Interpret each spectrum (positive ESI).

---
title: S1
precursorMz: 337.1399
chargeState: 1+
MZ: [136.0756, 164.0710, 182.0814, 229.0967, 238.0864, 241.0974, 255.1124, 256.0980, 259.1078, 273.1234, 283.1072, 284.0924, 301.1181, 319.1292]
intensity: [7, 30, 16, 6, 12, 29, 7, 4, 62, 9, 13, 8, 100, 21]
annotation: ["C8H10NO+", "C9H10NO2+ (C7H11NO4 lost)", "C9H12NO3+ (C7H9NO3 lost)", "C13H13N2O2+ (C3H8O4 lost)", "C15H12NO2+ (CH9NO4 lost)", "C14H13N2O2+ (C2H8O4 lost)", "C15H15N2O2+ (CH6O4 lost)", "C15H14NO3+ (CH7NO3 lost)", "C14H15N2O3+ (C2H6O3 lost)", "C15H17N2O3+ (CH2O2 + H2O lost)", "C16H15N2O3+ (3 H2O lost)", "C16H14NO4+ (2 H2O + NH3 lost)", "C16H17N2O4+ (2 H2O lost)", "C16H19N2O5+ (H2O lost)"]
ID: Likely formula C16H20N2O6 ([M+H]+, ion C16H21N2O6+). It comes off at 1.7 min.

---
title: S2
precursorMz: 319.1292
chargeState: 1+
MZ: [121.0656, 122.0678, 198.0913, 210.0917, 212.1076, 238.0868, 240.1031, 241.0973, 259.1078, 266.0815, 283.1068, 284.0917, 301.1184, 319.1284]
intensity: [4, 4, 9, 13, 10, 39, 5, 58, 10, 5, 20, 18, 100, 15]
annotation: ["C8H9O+ (C8H10N2O4 lost)", null, "C13H12NO+ (C3H7NO4 lost)", "C14H12NO+ (C2H7NO4 lost)", "C14H14NO+ (C2H5NO4 lost)", "C15H12NO2+ (CH7NO3 lost)", "C15H14NO2+ (CH5NO3 lost)", "C14H13N2O2+ (C2H6O3 lost)", "C14H15N2O3+ (C2H4O2 lost)", "C16H12NO3+ (2 H2O + NH3 lost)", null, "C16H14NO4+ (H2O + NH3 lost)", "C16H17N2O4+ (H2O lost)", "C16H19N2O5+ precursor"]
ID: Best ion formula, uncertain: C16H19N2O5+. Another ion of the same compound would help confirm this. It comes off at 1.8 min.

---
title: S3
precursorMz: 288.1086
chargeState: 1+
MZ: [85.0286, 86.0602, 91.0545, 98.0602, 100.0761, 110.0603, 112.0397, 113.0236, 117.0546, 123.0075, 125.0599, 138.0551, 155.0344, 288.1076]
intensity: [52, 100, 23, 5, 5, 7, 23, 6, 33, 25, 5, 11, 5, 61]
annotation: ["C4H5O2+", "C4H8NO+", "C7H7+ (C5H11NO7 lost)", "C5H8NO+ (C7H10O6 lost)", "C5H10NO+ (C7H8O6 lost)", "C6H8NO+ (C6H10O6 lost)", "C5H6NO2+ (C7H12O5 lost)", "C5H5O3+ (C7H13NO4 lost)", "C5H9O3+ (C7H9NO4 lost)", null, "C7H9O2+ (C5H9NO5 lost)", "C7H8NO2+ (C5H10O5 lost)", "C7H7O4+ (C5H11NO3 lost)", "C12H18NO7+ precursor"]
ID: Composition C12H18NO7+; not identified further. It comes off at 1.8 min.

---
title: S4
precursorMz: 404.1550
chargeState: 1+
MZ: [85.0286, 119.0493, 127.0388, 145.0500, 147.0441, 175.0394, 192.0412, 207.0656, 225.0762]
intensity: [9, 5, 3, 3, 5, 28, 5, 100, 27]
annotation: ["C4H5O2+", "C8H7O+", null, null, "C9H7O2+", "C10H7O3+", null, "C11H11O4+ (C6H15NO6 lost)", "C11H13O5+ (C6H13NO5 lost)"]
ID: Likely formula C17H22O10 ([M+NH4]+, ion C17H26NO10+). Class: Organooxygen compounds. It comes off at 1.8 min.
Ranked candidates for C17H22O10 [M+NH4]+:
- Sinapic acid O-glucoside, COc1cc(C=CC(=O)O)cc(OC)c1OC1OC(CO)C(O)C(O)C1O (0.44)
- Sinapoylhexoside, COc1cc(C=CC(=O)OC2OC(CO)C(O)C(O)C2O)cc(OC)c1O (0.40)
- not listed (0.16)

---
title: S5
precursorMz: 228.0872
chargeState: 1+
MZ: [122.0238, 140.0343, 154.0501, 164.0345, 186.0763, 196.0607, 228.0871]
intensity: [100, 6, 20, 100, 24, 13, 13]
annotation: ["C6H4NO2+ (C4H10O3 lost)", "C6H6NO3+ (C4H8O2 lost)", "C7H8NO3+ (C3H6O2 lost)", "C8H6NO3+ (C2H8O2 lost)", "C8H12NO4+ (C2H2O lost)", "C9H10NO4+ (CH4O lost)", "C10H14NO5+ precursor"]
ID: Composition C10H14NO5+; not identified further. It comes off at 1.8 min.

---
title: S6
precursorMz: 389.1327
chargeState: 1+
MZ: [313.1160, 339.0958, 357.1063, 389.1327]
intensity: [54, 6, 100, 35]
annotation: ["C15H18N2NaO4+ (C2H4O3 lost)", null, "C16H18N2NaO6+ (CH4O lost)", "C17H22N2NaO7+ precursor"]
ID: Likely formula C17H22N2O7 ([M+Na]+, ion C17H22N2NaO7+). Another ion of the same compound would help confirm this. It comes off at 1.8 min.

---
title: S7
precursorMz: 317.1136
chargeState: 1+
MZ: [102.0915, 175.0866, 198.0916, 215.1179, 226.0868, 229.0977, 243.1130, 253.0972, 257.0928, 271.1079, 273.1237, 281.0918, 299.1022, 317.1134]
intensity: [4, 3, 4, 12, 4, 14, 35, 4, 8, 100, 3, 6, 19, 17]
annotation: [null, null, null, "C13H15N2O+ (C3H2O4 lost)", "C14H12NO2+ (C2H5NO3 lost)", "C13H13N2O2+ (C3H4O3 lost)", "C14H15N2O2+ (C2H2O3 lost)", null, "C14H13N2O3+ (C2H4O2 lost)", "C15H15N2O3+ (CH2O2 lost)", null, "C16H13N2O3+ (2 H2O lost)", "C16H15N2O4+ (H2O lost)", "C16H17N2O5+ precursor"]
ID: Composition C16H17N2O5+; not identified further. It comes off at 1.8 min.

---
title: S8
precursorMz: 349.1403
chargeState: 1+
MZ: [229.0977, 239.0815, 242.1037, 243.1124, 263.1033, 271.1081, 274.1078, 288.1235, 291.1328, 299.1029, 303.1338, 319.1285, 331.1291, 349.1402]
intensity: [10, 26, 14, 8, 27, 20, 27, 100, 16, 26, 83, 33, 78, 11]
annotation: ["C13H13N2O2+ (C4H8O4 lost)", "C14H11N2O2+ (C3H10O4 lost)", "C11H16NO5+ (C6H5NO lost)", "C14H15N2O2+ (C3H6O4 lost)", "C13H15N2O4+ (C4H6O2 lost)", "C15H15N2O3+ (C2H6O3 lost)", "C15H16NO4+ (C2H5NO2 lost)", "C16H18NO4+ (CH3NO2 lost)", null, "C16H15N2O4+ (CH6O2 lost)", "C16H19N2O4+ (CH2O2 lost)", "C16H19N2O5+ (CH2O lost)", "C17H19N2O5+ (H2O lost)", "C17H21N2O6+ precursor"]
ID: Composition C17H21N2O6+; not identified further. It comes off at 1.8 min.

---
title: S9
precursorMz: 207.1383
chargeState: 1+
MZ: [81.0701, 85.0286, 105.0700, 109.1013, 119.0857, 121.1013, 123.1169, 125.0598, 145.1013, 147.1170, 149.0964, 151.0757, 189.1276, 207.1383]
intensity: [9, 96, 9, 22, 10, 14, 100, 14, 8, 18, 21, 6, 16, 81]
annotation: ["C6H9+ (C7H10O2 lost)", "C4H5O2+ (C9H14 lost)", "C8H9+ (C5H10O2 lost)", "C8H13+ (C5H6O2 lost)", "C9H11+ (C4H8O2 lost)", "C9H13+ (C4H6O2 lost)", "C9H15+ (C4H4O2 lost)", "C7H9O2+ (C6H10 lost)", "C11H13+ (C2H6O2 lost)", "C11H15+ (C2H4O2 lost)", "C10H13O+ (C3H6O lost)", "C9H11O2+ (C4H8 lost)", "C13H17O+ (H2O lost)", "C13H19O2+ precursor"]
ID: Composition C13H19O2+; not identified further. Possibly formed in the source. It comes off at 1.9 min.

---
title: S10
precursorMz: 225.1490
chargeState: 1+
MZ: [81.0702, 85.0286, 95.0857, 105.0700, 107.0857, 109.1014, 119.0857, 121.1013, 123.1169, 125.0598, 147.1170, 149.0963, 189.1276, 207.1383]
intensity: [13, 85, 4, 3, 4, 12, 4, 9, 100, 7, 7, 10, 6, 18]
annotation: ["C6H9+ (C7H12O3 lost)", "C4H5O2+ (C9H16O lost)", null, null, null, "C8H13+ (C5H8O3 lost)", "C9H11+ (C4H10O3 lost)", "C9H13+ (C4H8O3 lost)", "C9H15+ (C4H6O3 lost)", "C7H9O2+ (C6H12O lost)", "C11H15+ (C2H6O3 lost)", "C10H13O+ (C3H8O2 lost)", "C13H17O+ (2 H2O lost)", "C13H19O2+ (H2O lost)"]
ID: Composition C13H21O3+; not identified further. It comes off at 1.9 min.

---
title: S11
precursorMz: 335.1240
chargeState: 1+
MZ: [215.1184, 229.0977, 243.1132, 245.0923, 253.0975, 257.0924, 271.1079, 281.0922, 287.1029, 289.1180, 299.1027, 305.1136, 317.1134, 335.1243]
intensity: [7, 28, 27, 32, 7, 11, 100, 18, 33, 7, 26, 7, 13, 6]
annotation: ["C13H15N2O+ (C3H4O5 lost)", "C13H13N2O2+ (C3H6O4 lost)", "C14H15N2O2+ (C2H4O4 lost)", "C13H13N2O3+ (C3H6O3 lost)", "C15H13N2O2+ (CH6O4 lost)", "C14H13N2O3+ (C2H6O3 lost)", "C15H15N2O3+ (CH2O2 + H2O lost)", "C16H13N2O3+ (3 H2O lost)", "C15H15N2O4+ (CH4O2 lost)", "C15H17N2O4+ (CH2O2 lost)", "C16H15N2O4+ (2 H2O lost)", "C15H17N2O5+ (CH2O lost)", "C16H17N2O5+ (H2O lost)", "C16H19N2O6+ precursor"]
ID: Composition C16H19N2O6+; not identified further. It comes off at 1.9 min.

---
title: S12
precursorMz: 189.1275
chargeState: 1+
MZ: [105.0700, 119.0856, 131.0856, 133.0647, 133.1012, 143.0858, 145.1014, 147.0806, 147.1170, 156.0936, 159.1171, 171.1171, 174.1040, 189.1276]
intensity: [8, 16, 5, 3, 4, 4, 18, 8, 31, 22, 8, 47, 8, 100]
annotation: ["C8H9+ (C5H8O lost)", "C9H11+ (C4H6O lost)", "C10H11+ (C3H6O lost)", "C9H9O+ (C4H8 lost)", "C10H13+ (C3H4O lost)", "C11H11+ (C2H6O lost)", "C11H13+ (C2H4O lost)", "C10H11O+ (C3H6 lost)", "C11H15+ (C2H2O lost)", "C12H12+•", "C12H15+ (CH2O lost)", "C13H15+ (H2O lost)", "C12H14O+•", "C13H17O+ precursor"]
ID: Composition C13H17O+; not identified further. It comes off at 1.9 min.

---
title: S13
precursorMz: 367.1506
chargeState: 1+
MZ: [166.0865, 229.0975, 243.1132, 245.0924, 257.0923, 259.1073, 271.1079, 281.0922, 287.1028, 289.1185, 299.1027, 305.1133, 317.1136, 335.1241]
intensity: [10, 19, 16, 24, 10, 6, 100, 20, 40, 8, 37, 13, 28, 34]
annotation: ["C9H12NO2+", "C13H13N2O2+ (C4H10O5 lost)", "C14H15N2O2+ (C3H8O5 lost)", "C13H13N2O3+ (C4H10O4 lost)", "C14H13N2O3+ (C3H10O4 lost)", "C14H15N2O3+ (C3H8O4 lost)", "C15H15N2O3+ (C2H8O4 lost)", "C16H13N2O3+ (CH10O4 lost)", "C15H15N2O4+ (C2H8O3 lost)", "C15H17N2O4+ (C2H6O3 lost)", "C16H15N2O4+ (CH8O3 lost)", "C15H17N2O5+ (C2H6O2 lost)", "C16H17N2O5+ (CH6O2 lost)", "C16H19N2O6+ (CH4O lost)"]
ID: Likely formula C17H22N2O7 ([M+H]+, ion C17H23N2O7+). It comes off at 1.9 min.

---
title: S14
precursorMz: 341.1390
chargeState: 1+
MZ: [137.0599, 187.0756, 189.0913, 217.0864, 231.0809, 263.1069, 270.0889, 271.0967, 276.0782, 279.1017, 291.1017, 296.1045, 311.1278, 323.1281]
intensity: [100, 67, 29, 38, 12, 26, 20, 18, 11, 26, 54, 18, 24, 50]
annotation: ["C8H9O2+", "C12H11O2+ (C8H10O3 lost)", "C12H13O2+ (C8H8O3 lost)", "C13H13O3+ (C7H8O2 lost)", "C17H11O+ (C3H10O4 lost)", "C18H15O2+ (C2H6O3 lost)", "C16H14O4+•", "C16H15O4+ (C4H6O lost)", "C18H12O3+•", "C18H15O3+ (C2H6O2 lost)", "C19H15O3+ (CH6O2 lost)", "C18H16O4+•", "C19H19O4+ (CH2O lost)", "C20H19O4+ (H2O lost)"]
ID: Composition C20H21O5+; not identified further. It comes off at 1.9 min.

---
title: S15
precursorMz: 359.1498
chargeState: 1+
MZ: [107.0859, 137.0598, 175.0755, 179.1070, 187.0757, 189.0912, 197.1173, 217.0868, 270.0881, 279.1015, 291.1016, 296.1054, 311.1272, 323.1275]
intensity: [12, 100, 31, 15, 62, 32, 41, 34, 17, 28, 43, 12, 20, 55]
annotation: [null, "C8H9O2+", "C11H11O2+ (C9H12O4 lost)", null, "C12H11O2+ (C8H12O4 lost)", "C12H13O2+ (C8H10O4 lost)", null, "C13H13O3+ (C7H10O3 lost)", "C16H14O4+•", "C18H15O3+ (C2H8O3 lost)", "C19H15O3+ (CH8O3 lost)", "C18H16O4+•", "C19H19O4+ (CH4O2 lost)", "C20H19O4+ (2 H2O lost)"]
ID: Formula C20H22O6, ion [M+H]+. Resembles pinoresinol (c1cc(C2OCC3C(c4ccc(O)c(OC)c4)OCC23)cc(OC)c1O) but not peak for peak; possibly an isomer. (Lignans, neolignans and related compounds / Furanoid lignans). It comes off at 1.9 min.

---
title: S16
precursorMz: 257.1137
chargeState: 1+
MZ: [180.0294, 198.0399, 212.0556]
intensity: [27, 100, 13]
annotation: ["C8H6NO4+ (C3H11NO lost)", "C8H8NO5+ (C3H9N lost)", "C9H10NO5+ (C2H7N lost)"]
ID: Composition C11H17N2O5+; not identified further. It comes off at 2.0 min.

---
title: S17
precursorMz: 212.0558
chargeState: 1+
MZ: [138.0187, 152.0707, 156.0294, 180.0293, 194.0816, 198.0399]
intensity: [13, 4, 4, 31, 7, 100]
annotation: ["C6H4NO3+ (C3H6O2 lost)", null, "C6H6NO4+ (C3H4O lost)", "C8H6NO4+ (CH4O lost)", null, "C8H8NO5+ (CH2 lost)"]
ID: Likely formula C9H9NO5 ([M+H]+, ion C9H10NO5+). It comes off at 2.0 min.
Ranked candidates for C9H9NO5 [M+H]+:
- COC(=O)c1cc(C(C)=O)c(=O)[nH]c1O (in silico) (0.07)
- dimethyl 4-oxo-1H-pyridine-2,6-dicarboxylate, COC(=O)c1cc(=O)cc(C(=O)OC)[nH]1 (0.07)
- dimethyl 4-oxo-1H-pyridine-2,5-dicarboxylate, COC(=O)c1cc(=O)c(C(=O)OC)c[nH]1 (0.03)
- not listed (0.83)

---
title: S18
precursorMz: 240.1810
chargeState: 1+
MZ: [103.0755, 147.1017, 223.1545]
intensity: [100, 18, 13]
annotation: ["C5H11O2+ (piece *CCOCCOC)", "C7H15O3+ (piece *CCOCCOCCOC)", "C10H23O5+ (NH3 lost)"]
ID: [M+NH4]+ of C10H22O5: Tetraglyme, COCCOCCOCCOCCOC. Class: Organooxygen compounds. It comes off at 2.0 min.
Ranked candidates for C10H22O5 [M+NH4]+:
- Tetraglyme, COCCOCCOCCOCCOC (0.97)
- not listed (0.03)

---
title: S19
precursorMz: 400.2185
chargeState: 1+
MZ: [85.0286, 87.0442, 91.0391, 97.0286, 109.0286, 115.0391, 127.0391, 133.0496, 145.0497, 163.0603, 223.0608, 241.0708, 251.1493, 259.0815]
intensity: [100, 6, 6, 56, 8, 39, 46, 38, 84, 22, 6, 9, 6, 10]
annotation: ["C4H5O2+", "C4H7O2+", "C3H7O3+", "C5H5O2+", "C6H5O2+", "C5H7O3+", "C6H7O3+", "C5H9O4+", "C6H9O4+", "C6H11O5+", null, null, "C11H23O6+ (C5H11NO4 lost)", null]
ID: Likely formula C16H30O10 ([M+NH4]+, ion C16H34NO10+). Class: Fatty Acyls. It comes off at 2.0 min.
Ranked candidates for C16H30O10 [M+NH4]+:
- CC(C)CCOC1OC(COC2OCC(O)C(O)C2O)C(O)C(O)C1O (0.13)
- CCCCCOC1OC(COC2OCC(O)C(O)C2O)C(O)C(O)C1O (in silico) (0.07)
- not listed (0.80)

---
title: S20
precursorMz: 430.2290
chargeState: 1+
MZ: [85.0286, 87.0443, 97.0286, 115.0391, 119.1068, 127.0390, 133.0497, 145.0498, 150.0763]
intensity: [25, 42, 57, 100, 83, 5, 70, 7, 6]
annotation: ["C4H5O2+", "C4H7O2+", "C5H5O2+", "C5H7O3+", "C6H15O2+", "C6H7O3+", "C5H9O4+", "C6H9O4+", "C5H12NO4+"]
ID: Likely formula C17H32O11 ([M+NH4]+, ion C17H36NO11+). Class: Fatty Acyls. It comes off at 2.0 min.

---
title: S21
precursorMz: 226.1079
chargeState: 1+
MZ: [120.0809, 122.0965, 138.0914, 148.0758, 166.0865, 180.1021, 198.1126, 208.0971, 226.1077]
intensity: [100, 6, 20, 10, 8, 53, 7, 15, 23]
annotation: ["C8H10N+ (C3H6O4 lost)", null, "C8H12NO+ (C3H4O3 lost)", "C9H10NO+ (C2H6O3 lost)", "C9H12NO2+ (C2H4O2 lost)", "C10H14NO2+ (CH2O2 lost)", null, "C11H14NO3+ (H2O lost)", "C11H16NO4+ precursor"]
ID: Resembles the [M+H]+ spectrum of 3-[5-acetyl-4-(carboxymethyl)-1H-pyrrol-3-yl]propanoic acid (CC(=O)c1[nH]cc(CCC(=O)O)c1CC(=O)O, m/z 240.0866); the precursor differs by +H2 -O. That gives C11H15NO4 ([M+H]+). The link is tentative. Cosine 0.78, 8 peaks. It comes off at 2.1 min.

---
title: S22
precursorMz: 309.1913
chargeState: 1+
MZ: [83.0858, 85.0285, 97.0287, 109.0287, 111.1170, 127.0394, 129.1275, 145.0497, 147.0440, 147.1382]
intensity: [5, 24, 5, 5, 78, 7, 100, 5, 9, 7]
annotation: ["C6H11+", "C4H5O2+", "C5H5O2+", "C6H5O2+", "C8H15+ (C6H14O7 lost)", "C6H7O3+ (C8H22O4 lost)", "C8H17O+ (C6H12O6 lost)", "C6H9O4+ (C8H20O3 lost)", "C9H7O2+ (C5H22O5 lost)", "C8H19O2+ (C6H10O5 lost)"]
ID: Likely formula C14H28O7 ([M+H]+, ion C14H29O7+). Class: Fatty Acyls. It comes off at 2.1 min.

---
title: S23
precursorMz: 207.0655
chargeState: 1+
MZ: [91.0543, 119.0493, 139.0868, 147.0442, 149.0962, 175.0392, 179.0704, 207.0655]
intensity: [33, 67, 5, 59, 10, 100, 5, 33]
annotation: ["C7H7+ (C4H4O4 lost)", "C8H7O+ (C3H4O3 lost)", null, "C9H7O2+ (C2H4O2 lost)", null, "C10H7O3+ (CH4O lost)", "C10H11O3+ (CO lost)", "C11H11O4+ precursor"]
ID: Composition C11H11O4+; not identified further. Class: Cinnamic acids and derivatives. It comes off at 2.1 min.

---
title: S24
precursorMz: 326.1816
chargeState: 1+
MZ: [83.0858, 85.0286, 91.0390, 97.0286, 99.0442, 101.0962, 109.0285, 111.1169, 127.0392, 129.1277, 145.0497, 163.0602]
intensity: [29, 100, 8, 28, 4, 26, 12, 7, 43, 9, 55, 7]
annotation: ["C6H11+", "C4H5O2+", "C3H7O3+", "C5H5O2+", "C5H7O2+", "C6H13O+", "C6H5O2+", "C8H15+", "C6H7O3+ (C7H21NO5 lost)", "C8H17O+ (C5H11NO7 lost)", "C6H9O4+ (C7H19NO4 lost)", "C6H11O5+ (C7H17NO3 lost)"]
ID: Likely formula C13H24O8 ([M+NH4]+, ion C13H28NO8+). Class: Fatty Acyls. It comes off at 2.1 min.

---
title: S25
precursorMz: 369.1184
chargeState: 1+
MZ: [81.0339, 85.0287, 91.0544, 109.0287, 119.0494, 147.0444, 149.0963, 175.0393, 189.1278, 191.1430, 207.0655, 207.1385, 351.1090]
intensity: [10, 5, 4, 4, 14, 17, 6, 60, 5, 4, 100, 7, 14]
annotation: ["C5H5O+", "C4H5O2+", null, "C6H5O2+", "C8H7O+", "C9H7O2+", "C10H13O+", "C10H7O3+ (C7H14O6 lost)", "C13H17O+ (C4H4O8 lost)", "C13H19O+ (C4H2O8 lost)", "C11H11O4+ (C6H10O5 lost)", "C13H19O2+ (C4H2O7 lost)", "C17H19O8+ (H2O lost)"]
ID: Composition C17H21O9+; not identified further. It comes off at 2.1 min.

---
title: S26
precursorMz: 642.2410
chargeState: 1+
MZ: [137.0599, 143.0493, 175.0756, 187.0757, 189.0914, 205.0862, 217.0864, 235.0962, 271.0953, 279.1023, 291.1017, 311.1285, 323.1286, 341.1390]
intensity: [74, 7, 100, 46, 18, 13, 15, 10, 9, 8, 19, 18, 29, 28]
annotation: ["C8H9O2+", "C10H7O+", "C11H11O2+", "C12H11O2+", "C12H13O2+", "C12H13O3+", "C13H13O3+", "C13H15O4+", null, "C18H15O3+", "C19H15O3+", "C19H19O4+", "C20H19O4+", "C20H21O5+"]
ID: Likely formula C29H36O15 ([M+NH4]+, ion C29H40NO15+). Class: Lignan glycosides. It comes off at 2.1 min.

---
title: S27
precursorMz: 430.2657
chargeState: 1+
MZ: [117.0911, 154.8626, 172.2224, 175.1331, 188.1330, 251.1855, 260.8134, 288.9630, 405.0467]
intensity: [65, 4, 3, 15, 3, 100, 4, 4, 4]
annotation: ["C6H13O2+", null, null, "C9H19O3+", null, "C12H27O5+ (C6H13NO5 lost)", null, null, null]
ID: Likely formula C18H36O10 ([M+NH4]+, ion C18H40NO10+). Class: Organooxygen compounds. It comes off at 2.2 min.

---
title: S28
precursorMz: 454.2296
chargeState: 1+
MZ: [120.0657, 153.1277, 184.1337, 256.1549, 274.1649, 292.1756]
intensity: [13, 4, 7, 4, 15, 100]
annotation: ["C4H10NO3+", null, "C10H18NO2+", "C13H22NO4+ (C6H14O7 lost)", "C13H24NO5+ (C6H12O6 lost)", "C13H26NO6+ (C6H10O5 lost)"]
ID: Composition C19H36NO11+; not identified further. Class: Fatty Acyls. It comes off at 2.2 min.

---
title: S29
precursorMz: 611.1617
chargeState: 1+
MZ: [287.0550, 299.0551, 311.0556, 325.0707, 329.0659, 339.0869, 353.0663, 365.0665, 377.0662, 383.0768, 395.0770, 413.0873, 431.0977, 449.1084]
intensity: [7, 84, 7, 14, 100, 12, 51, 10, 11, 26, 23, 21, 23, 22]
annotation: ["C15H11O6+", "C16H11O6+", "C17H11O6+", "C18H13O6+", "C17H13O7+", "C19H15O6+", "C19H13O7+", null, null, "C20H15O8+", null, "C21H17O9+ (C6H14O7 lost)", "C21H19O10+ (C6H12O6 lost)", "C21H21O11+ (C6H10O5 lost)"]
ID: Composition C27H31O16+; not identified further. It comes off at 2.2 min.

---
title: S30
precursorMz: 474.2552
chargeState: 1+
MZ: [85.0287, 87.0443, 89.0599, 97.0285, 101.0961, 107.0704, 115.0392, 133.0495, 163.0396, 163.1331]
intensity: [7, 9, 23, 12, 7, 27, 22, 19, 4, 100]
annotation: ["C4H5O2+", "C4H7O2+", "C4H9O2+", "C5H5O2+", "C6H13O+", "C4H11O3+", "C5H7O3+", "C5H9O4+", "C9H7O3+", "C8H19O3+"]
ID: Likely formula C19H36O12 ([M+NH4]+, ion C19H40NO12+). Class: Organooxygen compounds. It comes off at 2.2 min.

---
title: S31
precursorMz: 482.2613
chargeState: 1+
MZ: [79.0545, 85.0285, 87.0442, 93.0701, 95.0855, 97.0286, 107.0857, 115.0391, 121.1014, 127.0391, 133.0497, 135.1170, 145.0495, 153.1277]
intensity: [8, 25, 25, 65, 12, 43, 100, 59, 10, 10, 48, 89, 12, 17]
annotation: ["C6H7+", "C4H5O2+", "C4H7O2+", "C7H9+", "C7H11+", "C5H5O2+", "C8H11+", "C5H7O3+", "C9H13+", "C6H7O3+", "C5H9O4+", "C10H15+", "C6H9O4+", "C10H17O+"]
ID: Likely formula C21H36O11 ([M+NH4]+, ion C21H40NO11+). Class: Prenol lipids. It comes off at 2.2 min.

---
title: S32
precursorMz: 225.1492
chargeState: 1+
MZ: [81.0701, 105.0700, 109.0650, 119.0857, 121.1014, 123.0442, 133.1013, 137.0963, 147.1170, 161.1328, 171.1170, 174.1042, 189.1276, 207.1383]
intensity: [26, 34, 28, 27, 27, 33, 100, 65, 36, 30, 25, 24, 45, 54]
annotation: ["C6H9+ (C7H12O3 lost)", "C8H9+ (C5H12O3 lost)", "C7H9O+ (C6H12O2 lost)", "C9H11+ (C4H10O3 lost)", "C9H13+ (C4H8O3 lost)", "C7H7O2+ (C6H14O lost)", "C10H13+ (C3H8O3 lost)", "C9H13O+ (C4H8O2 lost)", "C11H15+ (C2H6O3 lost)", "C12H17+ (CH2O2 + H2O lost)", "C13H15+ (3 H2O lost)", "C12H14O+•", "C13H17O+ (2 H2O lost)", "C13H19O2+ (H2O lost)"]
ID: Composition C13H21O3+; not identified further. It comes off at 2.3 min.

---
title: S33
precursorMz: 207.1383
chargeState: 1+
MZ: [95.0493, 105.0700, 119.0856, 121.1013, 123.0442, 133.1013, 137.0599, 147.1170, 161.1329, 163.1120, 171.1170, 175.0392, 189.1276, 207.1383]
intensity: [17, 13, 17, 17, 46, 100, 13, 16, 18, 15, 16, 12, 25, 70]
annotation: ["C6H7O+ (C7H12O lost)", "C8H9+ (C5H10O2 lost)", "C9H11+ (C4H8O2 lost)", "C9H13+ (C4H6O2 lost)", "C7H7O2+ (C6H12 lost)", "C10H13+ (C3H6O2 lost)", "C8H9O2+ (C5H10 lost)", "C11H15+ (C2H4O2 lost)", "C12H17+ (CH2O2 lost)", "C11H15O+ (C2H4O lost)", "C13H15+ (2 H2O lost)", null, "C13H17O+ (H2O lost)", "C13H19O2+ precursor"]
ID: Composition C13H19O2+; not identified further. It comes off at 2.3 min.

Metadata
Sample origin: Cucumis melo (melon)
MS platform: Q Exactive
Study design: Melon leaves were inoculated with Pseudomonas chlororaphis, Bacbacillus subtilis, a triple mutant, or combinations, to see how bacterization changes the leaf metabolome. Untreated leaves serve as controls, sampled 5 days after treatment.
This injection: material: leaves; time: 5 days; treatment: co-inoculation Pseudomonas chlororaphis 1606 + Bacillus subtilis 3610
Dataset: bacterized leaves
